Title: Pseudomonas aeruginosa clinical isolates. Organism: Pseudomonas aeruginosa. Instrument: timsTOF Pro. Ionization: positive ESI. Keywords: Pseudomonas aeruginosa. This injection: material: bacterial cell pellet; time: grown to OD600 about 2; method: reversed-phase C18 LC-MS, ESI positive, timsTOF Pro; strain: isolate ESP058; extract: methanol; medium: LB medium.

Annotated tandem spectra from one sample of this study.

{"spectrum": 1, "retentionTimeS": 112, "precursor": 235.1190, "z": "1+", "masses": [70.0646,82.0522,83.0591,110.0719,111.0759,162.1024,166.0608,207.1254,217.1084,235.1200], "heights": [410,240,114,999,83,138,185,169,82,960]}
C11H14N4O2, seen as [M+H]+. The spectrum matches Cyclo(his-pro), O=C1NC(Cc2cnc[nH]2)C(=O)N2CCCC12 (MSI level 2). Class: Organic acids and derivatives / Carboxylic acids and derivatives.
Fragment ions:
- 235.1200: precursor
- 217.1084: C11H13N4O+ (H2O lost)
- 166.0608: C7H8N3O2+ (C4H7N lost)
- 162.1024: C9H12N3+ (C2H3NO2 lost)
- 110.0719: C5H8N3+
- 70.0646: C4H8N+

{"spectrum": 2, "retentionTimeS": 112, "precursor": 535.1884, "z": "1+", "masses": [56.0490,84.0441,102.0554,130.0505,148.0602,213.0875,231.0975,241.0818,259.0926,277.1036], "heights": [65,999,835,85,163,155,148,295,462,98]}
Ion C20H31N4O13+, likely [M+H]+ of C20H30N4O13; structure open. Confidence 1.00.
Fragment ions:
- 277.1036: C10H17N2O7+
- 259.0926: C10H15N2O6+
- 241.0818: C10H13N2O5+
- 231.0975: C9H15N2O5+
- 213.0875: C9H13N2O4+
- 148.0602: C5H10NO4+
- 130.0505: C5H8NO3+
- 102.0554: C4H8NO2+
- 84.0441: C4H6NO+
- 56.0490: C3H6N+
Ranked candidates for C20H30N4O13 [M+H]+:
- 12% NC(CCC(=O)O)C(=O)NC(CCC(=O)O)C(=O)NC(CCC(=O)O)C(=O)NC(CCC(=O)O)C(=O)O (in silico)
- 6% NC(CCC(=O)NC(CCC(=O)O)C(=O)NC(CCC(=O)NC(CCC(=O)O)C(=O)O)C(=O)O)C(=O)O
- 3% NC(CCC(=O)O)C(=O)NC(CCC(=O)NC(CCC(=O)NC(CCC(=O)O)C(=O)O)C(=O)O)C(=O)O
- 79% none of these

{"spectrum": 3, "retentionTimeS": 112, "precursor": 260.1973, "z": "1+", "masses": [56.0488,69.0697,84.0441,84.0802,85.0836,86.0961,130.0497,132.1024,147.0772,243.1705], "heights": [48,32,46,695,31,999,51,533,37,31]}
Composition C12H26N3O3+; not identified further. Class: Carboxylic acids and derivatives. Confidence 1.00.
Fragment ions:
- 132.1024: C6H14NO2+
- 130.0497: C5H8NO3+
- 86.0961: C5H12N+
- 84.0802: C5H10N+
- 84.0441: C4H6NO+
- 56.0488: C3H6N+

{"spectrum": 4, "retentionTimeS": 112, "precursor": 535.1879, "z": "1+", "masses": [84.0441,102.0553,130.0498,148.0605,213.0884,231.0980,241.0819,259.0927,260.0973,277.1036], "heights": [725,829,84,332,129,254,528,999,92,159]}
Ion C20H31N4O13+, likely [M+H]+ of C20H30N4O13; structure open. Confidence 1.00.
Fragment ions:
- 277.1036: C10H17N2O7+
- 259.0927: C10H15N2O6+
- 241.0819: C10H13N2O5+
- 231.0980: C9H15N2O5+
- 148.0605: C5H10NO4+
- 130.0498: C5H8NO3+
- 102.0553: C4H8NO2+
- 84.0441: C4H6NO+
Ranked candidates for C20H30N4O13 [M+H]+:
- 12% NC(CCC(=O)O)C(=O)NC(CCC(=O)O)C(=O)NC(CCC(=O)O)C(=O)NC(CCC(=O)O)C(=O)O (in silico)
- 6% NC(CCC(=O)NC(CCC(=O)O)C(=O)NC(CCC(=O)NC(CCC(=O)O)C(=O)O)C(=O)O)C(=O)O
- 3% NC(CCC(=O)O)C(=O)NC(CCC(=O)NC(CCC(=O)NC(CCC(=O)O)C(=O)O)C(=O)O)C(=O)O
- 79% none of these

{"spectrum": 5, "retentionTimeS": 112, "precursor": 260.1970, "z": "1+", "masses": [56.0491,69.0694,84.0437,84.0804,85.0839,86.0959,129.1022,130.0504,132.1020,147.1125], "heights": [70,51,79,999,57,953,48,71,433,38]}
Composition C12H26N3O3+; not identified further. Class: Carboxylic acids and derivatives. Confidence 1.00.
Fragment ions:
- 132.1020: C6H14NO2+
- 130.0504: C5H8NO3+
- 129.1022: C6H13N2O+
- 86.0959: C5H12N+
- 84.0804: C5H10N+
- 84.0437: C4H6NO+
- 69.0694: C5H9+
- 56.0491: C3H6N+

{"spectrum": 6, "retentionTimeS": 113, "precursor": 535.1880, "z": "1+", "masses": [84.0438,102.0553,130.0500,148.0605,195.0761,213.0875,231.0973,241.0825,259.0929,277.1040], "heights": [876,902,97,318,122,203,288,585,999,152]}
Ion C20H31N4O13+, likely [M+H]+ of C20H30N4O13; structure open. Confidence 1.00.
Fragment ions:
- 277.1040: C10H17N2O7+
- 259.0929: C10H15N2O6+
- 241.0825: C10H13N2O5+
- 231.0973: C9H15N2O5+
- 213.0875: C9H13N2O4+
- 195.0761: C9H11N2O3+
- 148.0605: C5H10NO4+
- 130.0500: C5H8NO3+
- 102.0553: C4H8NO2+
- 84.0438: C4H6NO+
Ranked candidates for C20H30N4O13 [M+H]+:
- 12% NC(CCC(=O)O)C(=O)NC(CCC(=O)O)C(=O)NC(CCC(=O)O)C(=O)NC(CCC(=O)O)C(=O)O (in silico)
- 6% NC(CCC(=O)NC(CCC(=O)O)C(=O)NC(CCC(=O)NC(CCC(=O)O)C(=O)O)C(=O)O)C(=O)O
- 3% NC(CCC(=O)O)C(=O)NC(CCC(=O)NC(CCC(=O)NC(CCC(=O)O)C(=O)O)C(=O)O)C(=O)O
- 79% none of these

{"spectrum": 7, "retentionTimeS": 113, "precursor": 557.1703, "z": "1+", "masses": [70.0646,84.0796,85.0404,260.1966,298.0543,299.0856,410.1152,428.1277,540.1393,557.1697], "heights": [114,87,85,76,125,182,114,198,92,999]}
Ion C20H30N4NaO13+, likely [M+Na]+ of C20H30N4O13; structure open. This ion alone may not settle the call. Confidence 0.93.
Fragment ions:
- 557.1697: precursor
- 428.1277: C15H23N3NaO10+
- 299.0856: C10H16N2NaO7+
- 298.0543: C10H13NNaO8+
- 260.1966: C12H26N3O3+
- 85.0404: C3H5N2O+
- 70.0646: C4H8N+

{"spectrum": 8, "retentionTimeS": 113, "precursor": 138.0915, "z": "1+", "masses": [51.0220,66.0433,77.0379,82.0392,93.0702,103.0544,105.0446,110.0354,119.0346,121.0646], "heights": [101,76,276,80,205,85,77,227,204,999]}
Composition C8H12NO+; not identified further. This ion alone may not settle the call. Confidence 0.98.
Fragment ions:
- 121.0646: C8H9O+ (NH3 lost)
- 103.0544: C8H7+ (H2O + NH3 lost)
- 93.0702: C7H9+ (CH3NO lost)
- 77.0379: C6H5+ (C2H7NO lost)
